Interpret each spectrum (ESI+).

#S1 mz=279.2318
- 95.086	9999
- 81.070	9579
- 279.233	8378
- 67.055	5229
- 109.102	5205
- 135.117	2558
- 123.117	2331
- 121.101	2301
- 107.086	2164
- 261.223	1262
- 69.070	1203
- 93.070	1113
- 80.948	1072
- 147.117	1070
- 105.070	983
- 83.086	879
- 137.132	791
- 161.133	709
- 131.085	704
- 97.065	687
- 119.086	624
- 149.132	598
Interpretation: Composition C18H31O2+; not identified further. tR 319 s.
Annotated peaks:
  279.233 C18H31O2+ (precursor)
  161.133 C12H17+ (loss of C6H14O2)
  149.132 C11H17+ (loss of C7H14O2)
  147.117 C11H15+ (loss of C7H16O2)
  137.132 C10H17+ (loss of C8H14O2)
  135.117 C10H15+ (loss of C8H16O2)
  131.085 C10H11+ (loss of C8H20O2)
  123.117 C9H15+ (loss of C9H16O2)
  121.101 C9H13+ (loss of C9H18O2)
  119.086 C9H11+ (loss of C9H20O2)
  109.102 C8H13+ (loss of C10H18O2)
  107.086 C8H11+ (loss of C10H20O2)
  105.070 C8H9+ (loss of C10H22O2)
  97.065 C6H9O+ (loss of C12H22O)
  95.086 C7H11+ (loss of C11H20O2)
  93.070 C7H9+ (loss of C11H22O2)
  83.086 C6H11+ (loss of C12H20O2)
  81.070 C6H9+ (loss of C12H22O2)
  69.070 C5H9+
  67.055 C5H7+

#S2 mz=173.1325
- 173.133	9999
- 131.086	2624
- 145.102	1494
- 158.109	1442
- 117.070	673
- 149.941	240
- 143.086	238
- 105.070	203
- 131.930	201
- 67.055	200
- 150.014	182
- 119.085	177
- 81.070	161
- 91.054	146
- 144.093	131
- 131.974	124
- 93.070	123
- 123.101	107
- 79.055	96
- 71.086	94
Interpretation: Composition C13H17+; not identified further. tR 281 s.
Annotated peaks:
  173.133 C13H17+ (precursor)
  158.109 C12H14+•
  145.102 C11H13+ (loss of C2H4)
  143.086 C11H11+ (loss of C2H6)
  131.086 C10H11+ (loss of C3H6)
  119.085 C9H11+ (loss of C4H6)
  117.070 C9H9+ (loss of C4H8)
  105.070 C8H9+ (loss of C5H8)
  93.070 C7H9+ (loss of C6H8)
  91.054 C7H7+ (loss of C6H10)
  81.070 C6H9+ (loss of C7H8)
  67.055 C5H7+ (loss of C8H10)

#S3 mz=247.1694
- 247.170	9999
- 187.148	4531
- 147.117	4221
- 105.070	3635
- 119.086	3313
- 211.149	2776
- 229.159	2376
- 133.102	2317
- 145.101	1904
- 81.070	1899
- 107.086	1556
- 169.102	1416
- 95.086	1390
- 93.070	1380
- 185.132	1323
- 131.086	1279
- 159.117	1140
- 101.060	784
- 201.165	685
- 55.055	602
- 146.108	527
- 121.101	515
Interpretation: Composition C16H23O2+; not identified further. tR 305 s.
Annotated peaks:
  247.170 C16H23O2+ (precursor)
  229.159 C16H21O+ (loss of H2O)
  211.149 C16H19+ (loss of 2 H2O)
  201.165 C15H21+ (loss of CH2O2)
  187.148 C14H19+ (loss of C2H4O2)
  185.132 C14H17+ (loss of C2H6O2)
  169.102 C13H13+ (loss of C3H10O2)
  159.117 C12H15+ (loss of C4H8O2)
  147.117 C11H15+ (loss of C5H8O2)
  146.108 C11H14+•
  145.101 C11H13+ (loss of C5H10O2)
  133.102 C10H13+ (loss of C6H10O2)
  131.086 C10H11+ (loss of C6H12O2)
  121.101 C9H13+ (loss of C7H10O2)
  119.086 C9H11+ (loss of C7H12O2)
  107.086 C8H11+ (loss of C8H12O2)
  105.070 C8H9+ (loss of C8H14O2)
  101.060 C5H9O2+ (loss of C11H14)
  95.086 C7H11+ (loss of C9H12O2)
  93.070 C7H9+ (loss of C9H14O2)
  81.070 C6H9+ (loss of C10H14O2)
  55.055 C4H7+ (loss of C12H16O2)

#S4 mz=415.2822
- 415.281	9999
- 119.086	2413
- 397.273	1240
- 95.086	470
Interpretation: C24H40NaO4+; most likely C24H40O4 as [M+Na]+. No structure assigned. tR 319 s.
Annotated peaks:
  415.281 C24H40NaO4+ (precursor)
  397.273 C24H38NaO3+ (loss of H2O)
  119.086 C9H11+
  95.086 C7H11+
Possible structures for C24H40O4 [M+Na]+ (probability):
  0.18 Deoxycholic acid, CC(CCC(=O)O)C1CCC2C3CCC4CC(O)CCC4(C)C3CC(O)C12C
  0.07 Hyodeoxycholic acid, CC(CCC(=O)O)C1CCC2C3CC(O)C4CC(O)CCC4(C)C3CCC12C
  0.06 Isodeoxycholic acid, CC(CCC(=O)O)C1CCC2C3C(O)CC4CCCCC4(C)C3CC(O)C12C
  0.05 CCCCC1(C(O)C=CC2CCC(=O)C2CCCCCCCC(=O)O)CCC1
  0.64 none of these

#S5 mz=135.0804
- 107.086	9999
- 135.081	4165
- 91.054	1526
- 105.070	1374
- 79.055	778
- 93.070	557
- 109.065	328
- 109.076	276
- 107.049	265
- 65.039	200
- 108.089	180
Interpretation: Composition C9H11O+; not identified further. Class: Benzene and substituted derivatives. tR 332 s.
Annotated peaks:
  135.081 C9H11O+ (precursor)
  107.086 C8H11+ (loss of CO)
  105.070 C8H9+ (loss of CH2O)
  93.070 C7H9+ (loss of C2H2O)
  91.054 C7H7+ (loss of C2H4O)
  79.055 C6H7+ (loss of C3H4O)

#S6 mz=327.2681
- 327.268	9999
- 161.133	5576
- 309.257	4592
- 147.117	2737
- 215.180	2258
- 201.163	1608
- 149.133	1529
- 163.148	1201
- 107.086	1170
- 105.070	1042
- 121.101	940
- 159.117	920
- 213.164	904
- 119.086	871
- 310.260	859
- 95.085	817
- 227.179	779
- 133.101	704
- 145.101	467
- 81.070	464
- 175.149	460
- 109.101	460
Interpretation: Composition C23H35O+; not identified further. Class: Steroids and steroid derivatives. tR 313 s.
Annotated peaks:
  327.268 C23H35O+ (precursor)
  309.257 C23H33+ (loss of H2O)
  227.179 C17H23+ (loss of C6H12O)
  215.180 C16H23+ (loss of C7H12O)
  213.164 C16H21+ (loss of C7H14O)
  201.163 C15H21+ (loss of C8H14O)
  163.148 C12H19+ (loss of C11H16O)
  161.133 C12H17+ (loss of C11H18O)
  159.117 C12H15+ (loss of C11H20O)
  149.133 C11H17+ (loss of C12H18O)
  147.117 C11H15+ (loss of C12H20O)
  145.101 C11H13+ (loss of C12H22O)
  133.101 C10H13+ (loss of C13H22O)
  121.101 C9H13+
  119.086 C9H11+
  109.101 C8H13+
  107.086 C8H11+
  105.070 C8H9+
  95.085 C7H11+
  81.070 C6H9+
Possible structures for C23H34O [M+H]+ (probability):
  0.07 C=C1C=CCC23CCC4C(CCC5CC(O)CCC54C)C2CCC13
  0.06 C#CC(C)C1CCC2C3CC=C4CC(O)CCC4(C)C3CCC12C
  0.03 CC1CC(O)CC2CCC3=C4CCC5CCCCC5C4=CCC3C12
  0.84 none of these

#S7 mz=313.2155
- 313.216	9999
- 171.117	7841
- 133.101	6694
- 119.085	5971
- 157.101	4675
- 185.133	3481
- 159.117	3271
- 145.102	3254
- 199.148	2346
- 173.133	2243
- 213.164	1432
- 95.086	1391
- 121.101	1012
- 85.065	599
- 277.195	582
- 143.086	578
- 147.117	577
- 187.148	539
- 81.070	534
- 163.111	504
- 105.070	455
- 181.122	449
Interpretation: Ion formula probably C21H29O2+. tR 271 s.
Annotated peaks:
  313.216 C21H29O2+ (precursor)
  277.195 C21H25+ (loss of 2 H2O)
  213.164 C16H21+ (loss of C5H8O2)
  199.148 C15H19+ (loss of C6H10O2)
  187.148 C14H19+ (loss of C7H10O2)
  185.133 C14H17+ (loss of C7H12O2)
  181.122 C11H17O2+ (loss of C10H12)
  173.133 C13H17+ (loss of C8H12O2)
  171.117 C13H15+ (loss of C8H14O2)
  163.111 C11H15O+ (loss of C10H14O)
  159.117 C12H15+ (loss of C9H14O2)
  157.101 C12H13+ (loss of C9H16O2)
  147.117 C11H15+ (loss of C10H14O2)
  145.102 C11H13+ (loss of C10H16O2)
  143.086 C11H11+ (loss of C10H18O2)
  133.101 C10H13+ (loss of C11H16O2)
  121.101 C9H13+ (loss of C12H16O2)
  119.085 C9H11+ (loss of C12H18O2)
  105.070 C8H9+
  95.086 C7H11+
  85.065 C5H9O+
  81.070 C6H9+

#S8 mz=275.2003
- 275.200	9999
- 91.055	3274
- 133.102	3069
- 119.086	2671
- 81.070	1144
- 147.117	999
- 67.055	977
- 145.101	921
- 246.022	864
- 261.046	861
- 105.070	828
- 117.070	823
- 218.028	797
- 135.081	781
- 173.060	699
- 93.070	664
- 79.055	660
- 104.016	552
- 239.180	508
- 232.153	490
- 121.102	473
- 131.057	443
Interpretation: Composition C18H27O2+; not identified further. Class: Fatty Acyls. tR 285 s.
Annotated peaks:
  275.200 C18H27O2+ (precursor)
  239.180 C18H23+ (loss of 2 H2O)
  147.117 C11H15+ (loss of C7H12O2)
  145.101 C11H13+ (loss of C7H14O2)
  135.081 C9H11O+ (loss of C9H16O)
  133.102 C10H13+ (loss of C8H14O2)
  121.102 C9H13+ (loss of C9H14O2)
  119.086 C9H11+ (loss of C9H16O2)
  117.070 C9H9+ (loss of C9H18O2)
  105.070 C8H9+ (loss of C10H18O2)
  93.070 C7H9+ (loss of C11H18O2)
  91.055 C7H7+ (loss of C11H20O2)
  81.070 C6H9+ (loss of C12H18O2)
  79.055 C6H7+ (loss of C12H20O2)
  67.055 C5H7+

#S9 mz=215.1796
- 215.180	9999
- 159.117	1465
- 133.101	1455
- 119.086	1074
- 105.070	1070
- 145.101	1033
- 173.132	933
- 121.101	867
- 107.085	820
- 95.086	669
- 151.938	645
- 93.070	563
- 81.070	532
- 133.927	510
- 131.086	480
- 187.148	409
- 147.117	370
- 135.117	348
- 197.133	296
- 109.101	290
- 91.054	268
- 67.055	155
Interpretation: Composition C16H23+; not identified further. tR 308 s.
Annotated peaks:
  215.180 C16H23+ (precursor)
  187.148 C14H19+ (loss of C2H4)
  173.132 C13H17+ (loss of C3H6)
  159.117 C12H15+ (loss of C4H8)
  147.117 C11H15+ (loss of C5H8)
  145.101 C11H13+ (loss of C5H10)
  135.117 C10H15+ (loss of C6H8)
  133.101 C10H13+ (loss of C6H10)
  131.086 C10H11+ (loss of C6H12)
  121.101 C9H13+ (loss of C7H10)
  119.086 C9H11+ (loss of C7H12)
  109.101 C8H13+ (loss of C8H10)
  107.085 C8H11+ (loss of C8H12)
  105.070 C8H9+ (loss of C8H14)
  95.086 C7H11+ (loss of C9H12)
  93.070 C7H9+ (loss of C9H14)
  91.054 C7H7+ (loss of C9H16)
  81.070 C6H9+ (loss of C10H14)
  67.055 C5H7+ (loss of C11H16)

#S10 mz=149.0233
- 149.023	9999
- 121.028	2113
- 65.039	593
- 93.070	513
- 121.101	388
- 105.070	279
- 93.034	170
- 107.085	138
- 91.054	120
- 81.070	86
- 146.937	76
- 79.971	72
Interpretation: Composition C8H5O3+; not identified further. tR 297 s.
Annotated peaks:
  149.023 C8H5O3+ (precursor)
  121.028 C7H5O2+ (loss of CO)
  93.034 C6H5O+ (loss of C2O2)
  65.039 C5H5+ (loss of C3O3)

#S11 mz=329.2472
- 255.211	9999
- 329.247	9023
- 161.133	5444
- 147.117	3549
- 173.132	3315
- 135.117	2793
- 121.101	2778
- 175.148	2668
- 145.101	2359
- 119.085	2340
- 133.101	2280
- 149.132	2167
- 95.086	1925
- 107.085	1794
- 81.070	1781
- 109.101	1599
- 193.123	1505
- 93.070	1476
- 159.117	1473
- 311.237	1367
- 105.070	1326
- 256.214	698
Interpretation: Composition C22H33O2+; not identified further. tR 275 s.
Annotated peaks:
  329.247 C22H33O2+ (precursor)
  311.237 C22H31O+ (loss of H2O)
  255.211 C19H27+ (loss of C3H6O2)
  193.123 C12H17O2+ (loss of C10H16)
  175.148 C13H19+ (loss of C9H14O2)
  173.132 C13H17+ (loss of C9H16O2)
  161.133 C12H17+ (loss of C10H16O2)
  159.117 C12H15+ (loss of C10H18O2)
  149.132 C11H17+ (loss of C11H16O2)
  147.117 C11H15+ (loss of C11H18O2)
  145.101 C11H13+ (loss of C11H20O2)
  135.117 C10H15+ (loss of C12H18O2)
  133.101 C10H13+ (loss of C12H20O2)
  121.101 C9H13+
  119.085 C9H11+
  109.101 C8H13+
  107.085 C8H11+
  105.070 C8H9+
  95.086 C7H11+
  93.070 C7H9+
  81.070 C6H9+

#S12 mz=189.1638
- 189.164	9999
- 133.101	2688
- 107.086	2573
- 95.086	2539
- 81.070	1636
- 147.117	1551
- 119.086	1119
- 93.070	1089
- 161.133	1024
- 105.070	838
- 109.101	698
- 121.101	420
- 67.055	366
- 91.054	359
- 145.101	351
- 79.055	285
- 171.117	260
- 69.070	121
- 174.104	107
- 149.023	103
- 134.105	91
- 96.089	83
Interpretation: Composition C14H21+; not identified further. tR 308 s.
Annotated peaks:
  189.164 C14H21+ (precursor)
  161.133 C12H17+ (loss of C2H4)
  147.117 C11H15+ (loss of C3H6)
  145.101 C11H13+ (loss of C3H8)
  133.101 C10H13+ (loss of C4H8)
  121.101 C9H13+ (loss of C5H8)
  119.086 C9H11+ (loss of C5H10)
  109.101 C8H13+ (loss of C6H8)
  107.086 C8H11+ (loss of C6H10)
  105.070 C8H9+ (loss of C6H12)
  95.086 C7H11+ (loss of C7H10)
  93.070 C7H9+ (loss of C7H12)
  91.054 C7H7+ (loss of C7H14)
  81.070 C6H9+ (loss of C8H12)
  79.055 C6H7+ (loss of C8H14)
  69.070 C5H9+ (loss of C9H12)
  67.055 C5H7+ (loss of C9H14)

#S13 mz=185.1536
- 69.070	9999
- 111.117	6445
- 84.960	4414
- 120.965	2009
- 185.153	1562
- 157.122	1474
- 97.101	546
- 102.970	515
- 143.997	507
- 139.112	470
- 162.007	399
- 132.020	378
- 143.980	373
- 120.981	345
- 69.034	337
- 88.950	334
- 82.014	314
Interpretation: Composition C11H21O2+; not identified further. tR 301 s.
Annotated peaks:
  185.153 C11H21O2+ (precursor)
  157.122 C9H17O2+ (loss of C2H4)
  139.112 C9H15O+ (loss of C2H6O)
  111.117 C8H15+ (loss of C3H6O2)
  97.101 C7H13+ (loss of C4H8O2)
  69.070 C5H9+ (loss of C6H12O2)

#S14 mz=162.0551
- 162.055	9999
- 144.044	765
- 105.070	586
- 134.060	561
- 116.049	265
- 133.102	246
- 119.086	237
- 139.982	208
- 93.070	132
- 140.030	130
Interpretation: C9H8NO2+; most likely C9H7NO2 as [M+H]+. No structure assigned. tR 320 s.
Annotated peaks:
  162.055 C9H8NO2+ (precursor)
  144.044 C9H6NO+ (loss of H2O)
  134.060 C8H8NO+ (loss of CO)
  116.049 C8H6N+ (loss of CH2O2)
Possible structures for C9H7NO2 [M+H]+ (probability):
  0.09 3-hydroxy-1H-quinolin-2-one, O=c1[nH]c2ccccc2cc1O
  0.07 2,8-Quinolinediol, O=c1ccc2cccc(O)c2[nH]1
  0.06 quinoline-2,6-diol, Oc1ccc2nc(O)ccc2c1
  0.05 2,4-Quinolinediol, Oc1cc(O)c2ccccc2n1
  0.73 none of these

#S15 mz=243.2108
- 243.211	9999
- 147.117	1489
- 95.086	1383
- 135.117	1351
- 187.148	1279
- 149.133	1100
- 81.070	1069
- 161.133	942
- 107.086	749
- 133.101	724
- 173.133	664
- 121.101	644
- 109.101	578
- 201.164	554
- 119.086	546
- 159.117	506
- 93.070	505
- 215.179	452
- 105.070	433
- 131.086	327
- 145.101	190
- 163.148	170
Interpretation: Composition C18H27+; not identified further. tR 308 s.
Annotated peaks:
  243.211 C18H27+ (precursor)
  215.179 C16H23+ (loss of C2H4)
  201.164 C15H21+ (loss of C3H6)
  187.148 C14H19+ (loss of C4H8)
  173.133 C13H17+ (loss of C5H10)
  163.148 C12H19+ (loss of C6H8)
  161.133 C12H17+ (loss of C6H10)
  159.117 C12H15+ (loss of C6H12)
  149.133 C11H17+ (loss of C7H10)
  147.117 C11H15+ (loss of C7H12)
  145.101 C11H13+ (loss of C7H14)
  135.117 C10H15+ (loss of C8H12)
  133.101 C10H13+ (loss of C8H14)
  131.086 C10H11+ (loss of C8H16)
  121.101 C9H13+ (loss of C9H14)
  119.086 C9H11+ (loss of C9H16)
  109.101 C8H13+ (loss of C10H14)
  107.086 C8H11+ (loss of C10H16)
  105.070 C8H9+ (loss of C10H18)
  95.086 C7H11+ (loss of C11H16)
  93.070 C7H9+ (loss of C11H18)
  81.070 C6H9+ (loss of C12H18)

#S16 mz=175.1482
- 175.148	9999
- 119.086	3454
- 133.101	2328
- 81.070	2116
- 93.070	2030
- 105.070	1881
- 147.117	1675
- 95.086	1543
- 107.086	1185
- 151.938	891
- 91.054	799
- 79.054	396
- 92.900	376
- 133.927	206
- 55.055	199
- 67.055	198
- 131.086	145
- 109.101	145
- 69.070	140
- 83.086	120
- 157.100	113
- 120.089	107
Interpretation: Composition C13H19+; not identified further. tR 306 s.
Annotated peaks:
  175.148 C13H19+ (precursor)
  147.117 C11H15+ (loss of C2H4)
  133.101 C10H13+ (loss of C3H6)
  131.086 C10H11+ (loss of C3H8)
  119.086 C9H11+ (loss of C4H8)
  109.101 C8H13+ (loss of C5H6)
  107.086 C8H11+ (loss of C5H8)
  105.070 C8H9+ (loss of C5H10)
  95.086 C7H11+ (loss of C6H8)
  93.070 C7H9+ (loss of C6H10)
  91.054 C7H7+ (loss of C6H12)
  81.070 C6H9+ (loss of C7H10)
  79.054 C6H7+ (loss of C7H12)
  69.070 C5H9+ (loss of C8H10)
  67.055 C5H7+ (loss of C8H12)
  55.055 C4H7+ (loss of C9H12)

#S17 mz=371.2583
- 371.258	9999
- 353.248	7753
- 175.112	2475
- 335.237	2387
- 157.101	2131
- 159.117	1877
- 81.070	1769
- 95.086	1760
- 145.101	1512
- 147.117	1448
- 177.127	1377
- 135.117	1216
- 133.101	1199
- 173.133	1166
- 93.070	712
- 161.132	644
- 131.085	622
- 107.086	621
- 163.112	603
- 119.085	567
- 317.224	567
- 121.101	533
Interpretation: Composition C24H35O3+; not identified further. tR 292 s.
Annotated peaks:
  371.258 C24H35O3+ (precursor)
  353.248 C24H33O2+ (loss of H2O)
  335.237 C24H31O+ (loss of 2 H2O)
  177.127 C12H17O+ (loss of C12H18O2)
  175.112 C12H15O+ (loss of C12H20O2)
  173.133 C13H17+ (loss of C11H18O3)
  163.112 C11H15O+
  161.132 C12H17+
  159.117 C12H15+
  157.101 C12H13+
  147.117 C11H15+
  145.101 C11H13+
  135.117 C10H15+
  133.101 C10H13+
  131.085 C10H11+
  121.101 C9H13+
  119.085 C9H11+
  107.086 C8H11+
  95.086 C7H11+
  93.070 C7H9+
  81.070 C6H9+

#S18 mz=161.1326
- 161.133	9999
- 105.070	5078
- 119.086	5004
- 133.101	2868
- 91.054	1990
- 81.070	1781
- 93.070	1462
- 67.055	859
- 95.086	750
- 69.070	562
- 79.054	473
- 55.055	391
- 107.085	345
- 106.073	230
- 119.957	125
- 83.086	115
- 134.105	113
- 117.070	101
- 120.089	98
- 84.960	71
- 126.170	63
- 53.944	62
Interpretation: Composition C12H17+; not identified further. tR 306 s.
Annotated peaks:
  161.133 C12H17+ (precursor)
  133.101 C10H13+ (loss of C2H4)
  119.086 C9H11+ (loss of C3H6)
  107.085 C8H11+ (loss of C4H6)
  105.070 C8H9+ (loss of C4H8)
  95.086 C7H11+ (loss of C5H6)
  93.070 C7H9+ (loss of C5H8)
  91.054 C7H7+ (loss of C5H10)
  81.070 C6H9+ (loss of C6H8)
  79.054 C6H7+ (loss of C6H10)
  69.070 C5H9+ (loss of C7H8)
  67.055 C5H7+ (loss of C7H10)
  55.055 C4H7+ (loss of C8H10)

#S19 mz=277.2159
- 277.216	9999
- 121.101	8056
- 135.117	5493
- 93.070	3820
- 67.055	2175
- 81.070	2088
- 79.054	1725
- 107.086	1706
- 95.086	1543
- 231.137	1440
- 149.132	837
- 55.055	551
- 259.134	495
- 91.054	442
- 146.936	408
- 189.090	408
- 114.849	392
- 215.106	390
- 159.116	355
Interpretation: Composition C18H29O2+; not identified further. tR 303 s.
Annotated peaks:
  277.216 C18H29O2+ (precursor)
  159.116 C12H15+ (loss of C6H14O2)
  149.132 C11H17+ (loss of C7H12O2)
  135.117 C10H15+ (loss of C8H14O2)
  121.101 C9H13+ (loss of C9H16O2)
  107.086 C8H11+ (loss of C10H18O2)
  95.086 C7H11+ (loss of C11H18O2)
  93.070 C7H9+ (loss of C11H20O2)
  91.054 C7H7+ (loss of C11H22O2)
  81.070 C6H9+ (loss of C12H20O2)
  79.054 C6H7+ (loss of C12H22O2)
  67.055 C5H7+
  55.055 C4H7+

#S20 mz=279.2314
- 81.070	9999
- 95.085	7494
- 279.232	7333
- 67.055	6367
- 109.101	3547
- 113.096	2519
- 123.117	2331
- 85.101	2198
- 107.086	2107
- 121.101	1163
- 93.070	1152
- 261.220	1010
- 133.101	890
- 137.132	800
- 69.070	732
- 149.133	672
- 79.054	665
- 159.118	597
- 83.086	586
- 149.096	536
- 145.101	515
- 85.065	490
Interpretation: Composition C18H31O2+; not identified further. tR 274 s.
Annotated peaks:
  279.232 C18H31O2+ (precursor)
  149.133 C11H17+ (loss of C7H14O2)
  149.096 C10H13O+ (loss of C8H18O)
  145.101 C11H13+ (loss of C7H18O2)
  137.132 C10H17+ (loss of C8H14O2)
  133.101 C10H13+ (loss of C8H18O2)
  123.117 C9H15+ (loss of C9H16O2)
  121.101 C9H13+ (loss of C9H18O2)
  113.096 C7H13O+ (loss of C11H18O)
  109.101 C8H13+ (loss of C10H18O2)
  107.086 C8H11+ (loss of C10H20O2)
  95.085 C7H11+ (loss of C11H20O2)
  93.070 C7H9+ (loss of C11H22O2)
  85.101 C6H13+ (loss of C12H18O2)
  85.065 C5H9O+ (loss of C13H22O)
  83.086 C6H11+ (loss of C12H20O2)
  81.070 C6H9+ (loss of C12H22O2)
  79.054 C6H7+
  69.070 C5H9+
  67.055 C5H7+

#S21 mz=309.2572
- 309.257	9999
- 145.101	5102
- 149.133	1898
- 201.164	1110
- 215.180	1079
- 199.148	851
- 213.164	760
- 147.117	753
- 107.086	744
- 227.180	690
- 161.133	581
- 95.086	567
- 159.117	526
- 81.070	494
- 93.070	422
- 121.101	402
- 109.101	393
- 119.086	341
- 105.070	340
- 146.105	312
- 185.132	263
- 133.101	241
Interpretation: Composition C23H33+; not identified further. May be an in-source fragment. tR 325 s.
Annotated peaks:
  309.257 C23H33+ (precursor)
  227.180 C17H23+ (loss of C6H10)
  215.180 C16H23+ (loss of C7H10)
  213.164 C16H21+ (loss of C7H12)
  201.164 C15H21+ (loss of C8H12)
  199.148 C15H19+ (loss of C8H14)
  185.132 C14H17+ (loss of C9H16)
  161.133 C12H17+ (loss of C11H16)
  159.117 C12H15+ (loss of C11H18)
  149.133 C11H17+ (loss of C12H16)
  147.117 C11H15+ (loss of C12H18)
  145.101 C11H13+ (loss of C12H20)
  133.101 C10H13+ (loss of C13H20)
  121.101 C9H13+ (loss of C14H20)
  119.086 C9H11+ (loss of C14H22)
  109.101 C8H13+
  107.086 C8H11+
  105.070 C8H9+
  95.086 C7H11+
  93.070 C7H9+
  81.070 C6H9+

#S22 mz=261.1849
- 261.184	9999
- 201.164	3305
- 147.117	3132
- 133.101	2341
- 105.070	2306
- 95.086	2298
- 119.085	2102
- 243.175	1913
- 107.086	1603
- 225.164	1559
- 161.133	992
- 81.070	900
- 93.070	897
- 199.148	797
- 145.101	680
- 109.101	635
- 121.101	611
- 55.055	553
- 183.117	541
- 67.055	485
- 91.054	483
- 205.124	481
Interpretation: Composition C17H25O2+; not identified further. tR 308 s.
Annotated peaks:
  261.184 C17H25O2+ (precursor)
  243.175 C17H23O+ (loss of H2O)
  225.164 C17H21+ (loss of 2 H2O)
  201.164 C15H21+ (loss of C2H4O2)
  199.148 C15H19+ (loss of C2H6O2)
  183.117 C14H15+ (loss of C3H10O2)
  161.133 C12H17+ (loss of C5H8O2)
  147.117 C11H15+ (loss of C6H10O2)
  145.101 C11H13+ (loss of C6H12O2)
  133.101 C10H13+ (loss of C7H12O2)
  121.101 C9H13+ (loss of C8H12O2)
  119.085 C9H11+ (loss of C8H14O2)
  109.101 C8H13+ (loss of C9H12O2)
  107.086 C8H11+ (loss of C9H14O2)
  105.070 C8H9+ (loss of C9H16O2)
  95.086 C7H11+ (loss of C10H14O2)
  93.070 C7H9+ (loss of C10H16O2)
  91.054 C7H7+ (loss of C10H18O2)
  81.070 C6H9+ (loss of C11H16O2)
  67.055 C5H7+ (loss of C12H18O2)
  55.055 C4H7+

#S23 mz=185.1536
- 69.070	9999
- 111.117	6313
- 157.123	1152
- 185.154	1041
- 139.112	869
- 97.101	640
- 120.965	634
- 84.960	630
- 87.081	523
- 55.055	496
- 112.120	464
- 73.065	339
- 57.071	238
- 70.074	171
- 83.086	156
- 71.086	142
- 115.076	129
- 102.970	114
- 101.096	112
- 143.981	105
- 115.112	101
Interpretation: Composition C11H21O2+; not identified further. tR 324 s.
Annotated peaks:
  185.154 C11H21O2+ (precursor)
  157.123 C9H17O2+ (loss of C2H4)
  139.112 C9H15O+ (loss of C2H6O)
  111.117 C8H15+ (loss of C3H6O2)
  97.101 C7H13+ (loss of C4H8O2)
  87.081 C5H11O+ (loss of C6H10O)
  69.070 C5H9+ (loss of C6H12O2)
  55.055 C4H7+ (loss of C7H14O2)

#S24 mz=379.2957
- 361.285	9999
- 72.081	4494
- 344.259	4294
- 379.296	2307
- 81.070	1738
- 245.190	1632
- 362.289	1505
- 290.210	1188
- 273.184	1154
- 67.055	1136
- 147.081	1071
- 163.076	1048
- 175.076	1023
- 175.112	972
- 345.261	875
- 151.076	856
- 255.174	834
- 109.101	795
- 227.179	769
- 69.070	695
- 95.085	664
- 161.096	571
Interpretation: C22H39N2O3+; most likely C22H38N2O3 as [M+H]+. No structure assigned. tR 277 s.
Annotated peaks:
  379.296 C22H39N2O3+ (precursor)
  361.285 C22H37N2O2+ (loss of H2O)
  344.259 C22H34NO2+ (loss of H2O + NH3)
  245.190 C17H25O+ (loss of C5H14N2O2)
  175.112 C12H15O+
  175.076 C11H11O2+
  163.076 C10H11O2+
  161.096 C11H13O+
  151.076 C9H11O2+
  147.081 C10H11O+
  109.101 C8H13+
  95.085 C7H11+
  81.070 C6H9+
  72.081 C4H10N+
  69.070 C5H9+
  67.055 C5H7+

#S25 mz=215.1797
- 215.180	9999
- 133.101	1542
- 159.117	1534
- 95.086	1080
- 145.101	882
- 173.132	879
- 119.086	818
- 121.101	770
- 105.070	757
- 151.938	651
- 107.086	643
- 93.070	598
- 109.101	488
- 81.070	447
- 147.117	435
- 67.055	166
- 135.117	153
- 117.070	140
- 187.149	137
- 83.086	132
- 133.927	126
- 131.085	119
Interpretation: Composition C16H23+; not identified further. tR 343 s.
Annotated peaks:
  215.180 C16H23+ (precursor)
  173.132 C13H17+ (loss of C3H6)
  159.117 C12H15+ (loss of C4H8)
  147.117 C11H15+ (loss of C5H8)
  145.101 C11H13+ (loss of C5H10)
  135.117 C10H15+ (loss of C6H8)
  133.101 C10H13+ (loss of C6H10)
  131.085 C10H11+ (loss of C6H12)
  121.101 C9H13+ (loss of C7H10)
  119.086 C9H11+ (loss of C7H12)
  117.070 C9H9+ (loss of C7H14)
  109.101 C8H13+ (loss of C8H10)
  107.086 C8H11+ (loss of C8H12)
  105.070 C8H9+ (loss of C8H14)
  95.086 C7H11+ (loss of C9H12)
  93.070 C7H9+ (loss of C9H14)
  83.086 C6H11+ (loss of C10H12)
  81.070 C6H9+ (loss of C10H14)
  67.055 C5H7+ (loss of C11H16)

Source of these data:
Sample origin: Rattus
Acquired on: Q Exactive
Study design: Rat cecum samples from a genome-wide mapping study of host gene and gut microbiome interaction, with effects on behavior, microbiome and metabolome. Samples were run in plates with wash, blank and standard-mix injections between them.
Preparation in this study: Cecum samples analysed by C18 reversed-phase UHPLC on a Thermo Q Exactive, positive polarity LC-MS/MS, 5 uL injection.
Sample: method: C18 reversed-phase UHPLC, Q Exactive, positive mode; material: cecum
Project: SEED - Rat Cecum
Repository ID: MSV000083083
